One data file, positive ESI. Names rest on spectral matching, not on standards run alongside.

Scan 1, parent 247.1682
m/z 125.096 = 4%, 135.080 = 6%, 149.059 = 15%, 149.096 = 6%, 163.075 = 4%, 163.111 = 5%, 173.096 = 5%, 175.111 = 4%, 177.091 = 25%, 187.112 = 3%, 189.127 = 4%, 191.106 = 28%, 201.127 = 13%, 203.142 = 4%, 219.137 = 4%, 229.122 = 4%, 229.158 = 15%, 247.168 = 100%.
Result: The ion is C16H23O2+. Estimated probability 1.00. Elutes at 444 s.
Annotated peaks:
- 125.096 C8H13O+ loss of C8H10O
- 135.080 C9H11O+ loss of C7H12O
- 149.059 C9H9O2+ loss of C7H14
- 149.096 C10H13O+ loss of C6H10O
- 163.075 C10H11O2+ loss of C6H12
- 163.111 C11H15O+ loss of C5H8O
- 173.096 C12H13O+ loss of C4H10O
- 175.111 C12H15O+ loss of C4H8O
- 177.091 C11H13O2+ loss of C5H10
- 187.112 C13H15O+ loss of C3H8O
- 189.127 C13H17O+ loss of C3H6O
- 191.106 C12H15O2+ loss of C4H8
- 201.127 C14H17O+ loss of C2H6O
- 203.142 C14H19O+ loss of C2H4O
- 219.137 C14H19O2+ loss of C2H4
- 229.158 C16H21O+ loss of H2O
- 247.168 C16H23O2+ (precursor)

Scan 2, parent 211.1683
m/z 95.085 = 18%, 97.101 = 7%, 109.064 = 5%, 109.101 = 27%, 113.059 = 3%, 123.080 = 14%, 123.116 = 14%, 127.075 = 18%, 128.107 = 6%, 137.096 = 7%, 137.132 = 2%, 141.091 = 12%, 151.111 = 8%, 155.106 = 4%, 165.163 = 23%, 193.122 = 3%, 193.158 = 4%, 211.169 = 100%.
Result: Likely formula C13H22O2 ([M+H]+, ion C13H23O2+). Estimated probability 0.98. Elutes at 465 s.
Ranked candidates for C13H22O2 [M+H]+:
- 17% 2-heptyl-3,4-dimethyl-2H-furan-5-one, CCCCCCCC1OC(=O)C(C)=C1C
- 4% 5-methyl-3-(5-methylheptyl)furan-2(5H)-one, CCC(C)CCCCC1=CC(C)OC1=O
- 3% 3-nonylideneoxolan-2-one, CCCCCCCCC=C1CCOC1=O
- 76% other
Annotated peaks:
- 95.085 C7H11+ loss of C6H12O2
- 97.101 C7H13+ loss of C6H10O2
- 109.064 C7H9O+ loss of C6H14O
- 109.101 C8H13+ loss of C5H10O2
- 113.059 C6H9O2+ loss of C7H14
- 123.080 C8H11O+ loss of C5H12O
- 123.116 C9H15+ loss of C4H8O2
- 127.075 C7H11O2+ loss of C6H12
- 137.096 C9H13O+ loss of C4H10O
- 137.132 C10H17+ loss of C3H6O2
- 141.091 C8H13O2+ loss of C5H10
- 151.111 C10H15O+ loss of C3H8O
- 155.106 C9H15O2+ loss of C4H8
- 165.163 C12H21+ loss of CH2O2
- 193.158 C13H21O+ loss of H2O
- 211.169 C13H23O2+ (precursor)

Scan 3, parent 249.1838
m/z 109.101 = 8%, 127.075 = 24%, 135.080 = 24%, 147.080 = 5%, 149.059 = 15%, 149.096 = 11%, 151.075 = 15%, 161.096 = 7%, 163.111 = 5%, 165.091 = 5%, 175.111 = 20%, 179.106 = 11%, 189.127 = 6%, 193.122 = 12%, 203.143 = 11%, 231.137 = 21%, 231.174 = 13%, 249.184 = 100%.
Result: Likely formula C16H24O2 ([M+H]+, ion C16H25O2+). Estimated probability 0.95. Elutes at 507 s.
Annotated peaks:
- 109.101 C8H13+ loss of C8H12O2
- 127.075 C7H11O2+ loss of C9H14
- 135.080 C9H11O+ loss of C7H14O
- 147.080 C10H11O+ loss of C6H14O
- 149.059 C9H9O2+ loss of C7H16
- 149.096 C10H13O+ loss of C6H12O
- 151.075 C9H11O2+ loss of C7H14
- 161.096 C11H13O+ loss of C5H12O
- 163.111 C11H15O+ loss of C5H10O
- 165.091 C10H13O2+ loss of C6H12
- 175.111 C12H15O+ loss of C4H10O
- 179.106 C11H15O2+ loss of C5H10
- 189.127 C13H17O+ loss of C3H8O
- 193.122 C12H17O2+ loss of C4H8
- 203.143 C14H19O+ loss of C2H6O
- 231.174 C16H23O+ loss of H2O
- 249.184 C16H25O2+ (precursor)

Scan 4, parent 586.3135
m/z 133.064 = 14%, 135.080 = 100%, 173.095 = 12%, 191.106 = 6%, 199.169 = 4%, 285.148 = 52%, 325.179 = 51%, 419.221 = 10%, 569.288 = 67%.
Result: The ion is C36H44NO6+. Class: Benzene and substituted derivatives. Estimated probability 0.98. Elutes at 513 s.
Annotated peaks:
- 133.064 C9H9O+
- 135.080 C9H11O+
- 173.095 C12H13O+
- 191.106 C12H15O2+
- 199.169 C12H23O2+
- 285.148 C18H21O3+
- 325.179 C21H25O3+
- 419.221 C27H31O4+ loss of C9H13NO2
- 569.288 C36H41O6+ loss of NH3

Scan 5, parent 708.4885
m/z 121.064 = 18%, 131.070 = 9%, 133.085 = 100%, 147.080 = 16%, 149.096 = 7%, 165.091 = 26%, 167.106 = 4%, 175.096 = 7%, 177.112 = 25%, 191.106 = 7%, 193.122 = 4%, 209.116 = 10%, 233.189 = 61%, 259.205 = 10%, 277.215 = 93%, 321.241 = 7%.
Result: Likely formula C36H66O12 ([M+NH4]+, ion C36H70NO12+). Estimated probability 0.90. Elutes at 515 s.
Ranked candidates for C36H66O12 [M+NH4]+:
- 44% Octoxynol-11, CC(C)(C)CC(C)(C)c1ccc(OCCOCCOCCOCCOCCOCCOCCOCCOCCOCCOCCO)cc1
- 20% CCCCCCCCc1ccc(OCCOCCOCCOCCOCCOCCOCCOCCOCCOCCOCCO)cc1
- 36% other
Annotated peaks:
- 121.064 C8H9O+
- 131.070 C6H11O3+
- 133.085 C6H13O3+
- 147.080 C10H11O+
- 149.096 C10H13O+
- 165.091 C10H13O2+
- 167.106 C10H15O2+
- 175.096 C8H15O4+
- 177.112 C8H17O4+
- 191.106 C12H15O2+
- 193.122 C12H17O2+
- 209.116 C12H17O3+
- 233.189 C16H25O+
- 259.205 C18H27O+
- 277.215 C18H29O2+
- 321.241 C20H33O3+

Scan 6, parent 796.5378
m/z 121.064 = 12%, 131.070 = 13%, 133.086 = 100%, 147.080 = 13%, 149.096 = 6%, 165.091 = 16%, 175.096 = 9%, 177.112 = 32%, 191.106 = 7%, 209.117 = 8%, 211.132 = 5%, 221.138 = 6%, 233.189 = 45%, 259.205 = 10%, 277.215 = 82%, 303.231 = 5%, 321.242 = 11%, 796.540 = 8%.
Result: Likely formula C40H74O14 ([M+NH4]+, ion C40H78NO14+). Estimated probability 0.92. Elutes at 520 s.
Ranked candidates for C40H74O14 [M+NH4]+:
- 46% Triton X-100.13, CC(C)(C)CC(C)(C)c1ccc(OCCOCCOCCOCCOCCOCCOCCOCCOCCOCCOCCOCCOCCO)cc1
- 13% CCCCCCCCc1ccc(OCCOCCOCCOCCOCCOCCOCCOCCOCCOCCOCCOCCOCCO)cc1
- 41% other
Annotated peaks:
- 121.064 C8H9O+
- 131.070 C6H11O3+
- 133.086 C6H13O3+
- 147.080 C10H11O+
- 149.096 C10H13O+
- 165.091 C10H13O2+
- 175.096 C8H15O4+
- 177.112 C8H17O4+
- 191.106 C12H15O2+
- 209.117 C12H17O3+
- 211.132 C12H19O3+
- 221.138 C10H21O5+
- 233.189 C16H25O+
- 259.205 C18H27O+
- 277.215 C18H29O2+
- 303.231 C20H31O2+
- 321.242 C20H33O3+
- 796.540 C40H78NO14+ (precursor)

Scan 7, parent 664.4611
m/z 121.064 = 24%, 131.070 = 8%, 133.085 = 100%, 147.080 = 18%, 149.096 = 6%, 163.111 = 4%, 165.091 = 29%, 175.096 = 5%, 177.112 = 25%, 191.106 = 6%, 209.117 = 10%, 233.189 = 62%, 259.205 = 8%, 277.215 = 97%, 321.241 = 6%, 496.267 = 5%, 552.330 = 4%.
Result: Likely formula C34H62O11 ([M+NH4]+, ion C34H66NO11+). Class: Benzene and substituted derivatives. Estimated probability 0.97. Elutes at 521 s.
Ranked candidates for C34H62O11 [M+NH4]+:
- 47% Oxtoxynol-10, CC(C)(C)CC(C)(C)c1ccc(OCCOCCOCCOCCOCCOCCOCCOCCOCCOCCO)cc1
- 9% CCCCCCCCc1ccc(OCCOCCOCCOCCOCCOCCOCCOCCOCCOCCO)cc1
- 3% CCCCCC(C)(C)c1ccc(OCCOCCOCCOCCOCCOCCOCCOCCOCCOCCO)cc1
- 41% other
Annotated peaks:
- 121.064 C8H9O+
- 131.070 C6H11O3+
- 133.085 C6H13O3+
- 147.080 C10H11O+
- 149.096 C10H13O+
- 163.111 C11H15O+
- 165.091 C10H13O2+
- 175.096 C8H15O4+
- 177.112 C8H17O4+
- 191.106 C12H15O2+
- 209.117 C12H17O3+
- 233.189 C16H25O+
- 259.205 C18H27O+
- 277.215 C18H29O2+
- 321.241 C20H33O3+

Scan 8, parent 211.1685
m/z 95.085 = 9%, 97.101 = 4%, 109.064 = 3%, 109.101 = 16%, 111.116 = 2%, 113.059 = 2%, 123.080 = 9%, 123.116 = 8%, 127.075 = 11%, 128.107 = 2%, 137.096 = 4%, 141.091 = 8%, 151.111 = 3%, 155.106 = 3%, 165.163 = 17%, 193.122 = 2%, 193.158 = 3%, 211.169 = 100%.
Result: Likely formula C13H22O2 ([M+H]+, ion C13H23O2+). Estimated probability 0.98. Elutes at 526 s.
Ranked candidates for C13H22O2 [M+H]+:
- 17% 2-heptyl-3,4-dimethyl-2H-furan-5-one, CCCCCCCC1OC(=O)C(C)=C1C
- 4% 5-methyl-3-(5-methylheptyl)furan-2(5H)-one, CCC(C)CCCCC1=CC(C)OC1=O
- 3% 3-nonylideneoxolan-2-one, CCCCCCCCC=C1CCOC1=O
- 76% other
Annotated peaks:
- 95.085 C7H11+ loss of C6H12O2
- 97.101 C7H13+ loss of C6H10O2
- 109.064 C7H9O+ loss of C6H14O
- 109.101 C8H13+ loss of C5H10O2
- 111.116 C8H15+ loss of C5H8O2
- 113.059 C6H9O2+ loss of C7H14
- 123.080 C8H11O+ loss of C5H12O
- 123.116 C9H15+ loss of C4H8O2
- 127.075 C7H11O2+ loss of C6H12
- 137.096 C9H13O+ loss of C4H10O
- 141.091 C8H13O2+ loss of C5H10
- 151.111 C10H15O+ loss of C3H8O
- 155.106 C9H15O2+ loss of C4H8
- 165.163 C12H21+ loss of CH2O2
- 193.158 C13H21O+ loss of H2O
- 211.169 C13H23O2+ (precursor)

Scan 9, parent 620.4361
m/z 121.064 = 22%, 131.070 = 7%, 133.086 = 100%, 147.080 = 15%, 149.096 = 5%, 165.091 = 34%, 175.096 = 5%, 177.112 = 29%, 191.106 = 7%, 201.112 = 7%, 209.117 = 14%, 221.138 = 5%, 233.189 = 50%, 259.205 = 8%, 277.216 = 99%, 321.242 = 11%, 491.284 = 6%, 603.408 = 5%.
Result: Likely formula C32H58O10 ([M+NH4]+, ion C32H62NO10+). Class: Benzene and substituted derivatives. Estimated probability 1.00. Elutes at 528 s.
Ranked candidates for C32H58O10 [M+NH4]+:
- 44% Igepal CA, CC(C)(C)CC(C)(C)c1ccc(OCCOCCOCCOCCOCCOCCOCCOCCOCCO)cc1
- 14% CCCCCCCCc1ccc(OCCOCCOCCOCCOCCOCCOCCOCCOCCO)cc1
- 42% other
Annotated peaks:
- 121.064 C8H9O+
- 131.070 C6H11O3+
- 133.086 C6H13O3+
- 147.080 C10H11O+
- 149.096 C10H13O+
- 165.091 C10H13O2+
- 175.096 C8H15O4+
- 177.112 C8H17O4+
- 191.106 C12H15O2+
- 201.112 C10H17O4+
- 209.117 C12H17O3+
- 221.138 C10H21O5+
- 233.189 C16H25O+
- 259.205 C18H27O+
- 277.216 C18H29O2+
- 321.242 C20H33O3+
- 491.284 C24H43O10+ loss of C8H19N
- 603.408 C32H59O10+ loss of NH3

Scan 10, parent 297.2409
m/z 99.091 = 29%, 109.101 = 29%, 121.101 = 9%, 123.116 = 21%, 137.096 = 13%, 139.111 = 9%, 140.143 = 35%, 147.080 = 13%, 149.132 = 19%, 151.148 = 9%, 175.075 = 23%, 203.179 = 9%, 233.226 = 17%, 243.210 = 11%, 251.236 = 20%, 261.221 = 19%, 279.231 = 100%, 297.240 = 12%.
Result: The ion is C18H33O3+. Estimated probability 0.99. Elutes at 540 s.
Annotated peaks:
- 109.101 C8H13+ loss of C10H20O3
- 121.101 C9H13+ loss of C9H20O3
- 123.116 C9H15+ loss of C9H18O3
- 137.096 C9H13O+ loss of C9H20O2
- 139.111 C9H15O+ loss of C9H18O2
- 147.080 C10H11O+ loss of C8H22O2
- 149.132 C11H17+ loss of C7H16O3
- 151.148 C11H19+ loss of C7H14O3
- 203.179 C15H23+ loss of C3H10O3
- 233.226 C17H29+ loss of CH2O2 + H2O
- 243.210 C18H27+ loss of 3 H2O
- 251.236 C17H31O+ loss of CH2O2
- 261.221 C18H29O+ loss of 2 H2O
- 279.231 C18H31O2+ loss of H2O
- 297.240 C18H33O3+ (precursor)

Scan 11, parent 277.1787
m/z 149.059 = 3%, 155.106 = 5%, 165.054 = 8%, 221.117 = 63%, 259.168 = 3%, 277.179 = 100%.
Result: The ion is C17H25O3+. Estimated probability 1.00. Elutes at 566 s.
Annotated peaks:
- 149.059 C9H9O2+ loss of C8H16O
- 155.106 C9H15O2+ loss of C8H10O
- 165.054 C9H9O3+ loss of C8H16
- 221.117 C13H17O3+ loss of C4H8
- 259.168 C17H23O2+ loss of H2O
- 277.179 C17H25O3+ (precursor)

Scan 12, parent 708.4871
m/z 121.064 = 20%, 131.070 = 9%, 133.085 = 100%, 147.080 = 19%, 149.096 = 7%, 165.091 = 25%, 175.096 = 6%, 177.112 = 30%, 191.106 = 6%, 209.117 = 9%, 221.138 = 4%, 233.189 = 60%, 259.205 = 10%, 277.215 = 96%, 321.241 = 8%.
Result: Likely formula C36H66O12 ([M+NH4]+, ion C36H70NO12+). Estimated probability 0.90. Elutes at 576 s.
Ranked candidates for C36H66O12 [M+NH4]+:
- 44% Octoxynol-11, CC(C)(C)CC(C)(C)c1ccc(OCCOCCOCCOCCOCCOCCOCCOCCOCCOCCOCCO)cc1
- 20% CCCCCCCCc1ccc(OCCOCCOCCOCCOCCOCCOCCOCCOCCOCCOCCO)cc1
- 36% other
Annotated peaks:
- 121.064 C8H9O+
- 131.070 C6H11O3+
- 133.085 C6H13O3+
- 147.080 C10H11O+
- 149.096 C10H13O+
- 165.091 C10H13O2+
- 175.096 C8H15O4+
- 177.112 C8H17O4+
- 191.106 C12H15O2+
- 209.117 C12H17O3+
- 221.138 C10H21O5+
- 233.189 C16H25O+
- 259.205 C18H27O+
- 277.215 C18H29O2+
- 321.241 C20H33O3+

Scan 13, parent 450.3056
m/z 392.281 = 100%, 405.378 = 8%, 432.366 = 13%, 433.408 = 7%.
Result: No confident match or formula. Elutes at 578 s.

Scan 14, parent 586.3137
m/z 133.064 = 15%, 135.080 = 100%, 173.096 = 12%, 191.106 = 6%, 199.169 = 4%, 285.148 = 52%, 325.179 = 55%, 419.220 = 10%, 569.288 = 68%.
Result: The ion is C36H44NO6+. Class: Benzene and substituted derivatives. Estimated probability 0.98. Elutes at 579 s.
Annotated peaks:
- 133.064 C9H9O+
- 135.080 C9H11O+
- 173.096 C12H13O+
- 191.106 C12H15O2+
- 199.169 C12H23O2+
- 285.148 C18H21O3+
- 325.179 C21H25O3+
- 419.220 C27H31O4+ loss of C9H13NO2
- 569.288 C36H41O6+ loss of NH3

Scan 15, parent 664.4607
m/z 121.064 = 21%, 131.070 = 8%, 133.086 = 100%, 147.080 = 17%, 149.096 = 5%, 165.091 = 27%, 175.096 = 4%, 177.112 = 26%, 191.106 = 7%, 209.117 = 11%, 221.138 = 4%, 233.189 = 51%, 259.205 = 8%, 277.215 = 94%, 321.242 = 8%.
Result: Likely formula C34H62O11 ([M+NH4]+, ion C34H66NO11+). Estimated probability 0.97. Elutes at 580 s.
Ranked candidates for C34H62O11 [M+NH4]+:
- 47% Oxtoxynol-10, CC(C)(C)CC(C)(C)c1ccc(OCCOCCOCCOCCOCCOCCOCCOCCOCCOCCO)cc1
- 9% CCCCCCCCc1ccc(OCCOCCOCCOCCOCCOCCOCCOCCOCCOCCO)cc1
- 3% CCCCCC(C)(C)c1ccc(OCCOCCOCCOCCOCCOCCOCCOCCOCCOCCO)cc1
- 41% other
Annotated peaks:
- 121.064 C8H9O+
- 131.070 C6H11O3+
- 133.086 C6H13O3+
- 147.080 C10H11O+
- 149.096 C10H13O+
- 165.091 C10H13O2+
- 175.096 C8H15O4+
- 177.112 C8H17O4+
- 191.106 C12H15O2+
- 209.117 C12H17O3+
- 221.138 C10H21O5+
- 233.189 C16H25O+
- 259.205 C18H27O+
- 277.215 C18H29O2+
- 321.242 C20H33O3+

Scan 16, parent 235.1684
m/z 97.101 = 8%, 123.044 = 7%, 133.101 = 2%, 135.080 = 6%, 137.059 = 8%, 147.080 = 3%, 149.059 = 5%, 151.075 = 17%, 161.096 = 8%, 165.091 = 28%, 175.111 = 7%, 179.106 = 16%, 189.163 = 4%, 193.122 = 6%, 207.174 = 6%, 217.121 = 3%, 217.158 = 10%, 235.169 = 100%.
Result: Likely formula C15H22O2 ([M+H]+, ion C15H23O2+). Estimated probability 0.93. Elutes at 582 s.
Annotated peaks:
- 97.101 C7H13+ loss of C8H10O2
- 123.044 C7H7O2+ loss of C8H16
- 133.101 C10H13+ loss of C5H10O2
- 135.080 C9H11O+ loss of C6H12O
- 137.059 C8H9O2+ loss of C7H14
- 147.080 C10H11O+ loss of C5H12O
- 149.059 C9H9O2+ loss of C6H14
- 151.075 C9H11O2+ loss of C6H12
- 161.096 C11H13O+ loss of C4H10O
- 165.091 C10H13O2+ loss of C5H10
- 175.111 C12H15O+ loss of C3H8O
- 179.106 C11H15O2+ loss of C4H8
- 189.163 C14H21+ loss of CH2O2
- 193.122 C12H17O2+ loss of C3H6
- 207.174 C14H23O+ loss of CO
- 217.158 C15H21O+ loss of H2O
- 235.169 C15H23O2+ (precursor)

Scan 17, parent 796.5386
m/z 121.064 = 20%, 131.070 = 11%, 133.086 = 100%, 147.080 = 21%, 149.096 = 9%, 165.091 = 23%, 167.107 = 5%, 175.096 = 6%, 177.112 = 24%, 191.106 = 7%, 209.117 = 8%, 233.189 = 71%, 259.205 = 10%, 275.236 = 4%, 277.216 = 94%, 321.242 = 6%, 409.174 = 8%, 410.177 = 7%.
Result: Likely formula C40H74O14 ([M+NH4]+, ion C40H78NO14+). Estimated probability 0.92. Elutes at 584 s.
Ranked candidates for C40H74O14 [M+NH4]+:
- 46% Triton X-100.13, CC(C)(C)CC(C)(C)c1ccc(OCCOCCOCCOCCOCCOCCOCCOCCOCCOCCOCCOCCOCCO)cc1
- 13% CCCCCCCCc1ccc(OCCOCCOCCOCCOCCOCCOCCOCCOCCOCCOCCOCCOCCO)cc1
- 41% other
Annotated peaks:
- 121.064 C8H9O+
- 131.070 C6H11O3+
- 133.086 C6H13O3+
- 147.080 C10H11O+
- 149.096 C10H13O+
- 165.091 C10H13O2+
- 167.107 C10H15O2+
- 175.096 C8H15O4+
- 177.112 C8H17O4+
- 191.106 C12H15O2+
- 209.117 C12H17O3+
- 233.189 C16H25O+
- 259.205 C18H27O+
- 275.236 C19H31O+
- 277.216 C18H29O2+
- 321.242 C20H33O3+

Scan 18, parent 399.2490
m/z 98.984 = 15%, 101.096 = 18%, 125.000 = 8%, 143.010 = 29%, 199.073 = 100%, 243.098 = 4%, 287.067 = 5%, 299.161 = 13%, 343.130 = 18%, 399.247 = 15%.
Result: Formula C18H39O7P, ion [M+H]+. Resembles Tri(butoxyethyl)phosphate (CCCCOCCOP(=O)(OCCOCCCC)OCCOCCCC) but not peak for peak; possibly an isomer. Class: Organic acids and derivatives > Organic phosphoric acids and derivatives. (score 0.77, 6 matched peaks). Elutes at 587 s.
Annotated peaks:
- 125.000 C2H6O4P+
- 143.010 C2H8O5P+
- 199.073 C6H16O5P+
- 243.098 C8H20O6P+ loss of C10H20O
- 299.161 C12H28O6P+ loss of C6H12O
- 399.247 C18H40O7P+ (precursor)

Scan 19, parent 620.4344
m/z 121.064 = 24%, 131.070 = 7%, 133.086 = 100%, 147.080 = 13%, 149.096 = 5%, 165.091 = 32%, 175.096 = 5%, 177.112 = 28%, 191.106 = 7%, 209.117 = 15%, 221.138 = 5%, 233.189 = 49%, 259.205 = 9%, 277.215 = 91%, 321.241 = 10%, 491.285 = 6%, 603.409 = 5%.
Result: Likely formula C32H58O10 ([M+NH4]+, ion C32H62NO10+). Class: Benzene and substituted derivatives. Estimated probability 1.00. Elutes at 590 s.
Ranked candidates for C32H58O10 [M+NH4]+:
- 44% Igepal CA, CC(C)(C)CC(C)(C)c1ccc(OCCOCCOCCOCCOCCOCCOCCOCCOCCO)cc1
- 14% CCCCCCCCc1ccc(OCCOCCOCCOCCOCCOCCOCCOCCOCCO)cc1
- 42% other
Annotated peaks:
- 121.064 C8H9O+
- 131.070 C6H11O3+
- 133.086 C6H13O3+
- 147.080 C10H11O+
- 149.096 C10H13O+
- 165.091 C10H13O2+
- 175.096 C8H15O4+
- 177.112 C8H17O4+
- 191.106 C12H15O2+
- 209.117 C12H17O3+
- 221.138 C10H21O5+
- 233.189 C16H25O+
- 259.205 C18H27O+
- 277.215 C18H29O2+
- 321.241 C20H33O3+
- 491.285 C24H43O10+ loss of C8H19N
- 603.409 C32H59O10+ loss of NH3

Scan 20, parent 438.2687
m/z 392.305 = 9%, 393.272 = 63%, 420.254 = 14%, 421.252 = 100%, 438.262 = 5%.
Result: Unassigned. Elutes at 646 s.

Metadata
Source: Homo sapiens
MS platform: LTQ Orbitrap Velos
Method: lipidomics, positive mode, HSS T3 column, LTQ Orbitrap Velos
Treatment: mock infection
Extract: MPLEx chloroform phase (lipids)
Material: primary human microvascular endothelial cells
Time: 36 h
Dataset: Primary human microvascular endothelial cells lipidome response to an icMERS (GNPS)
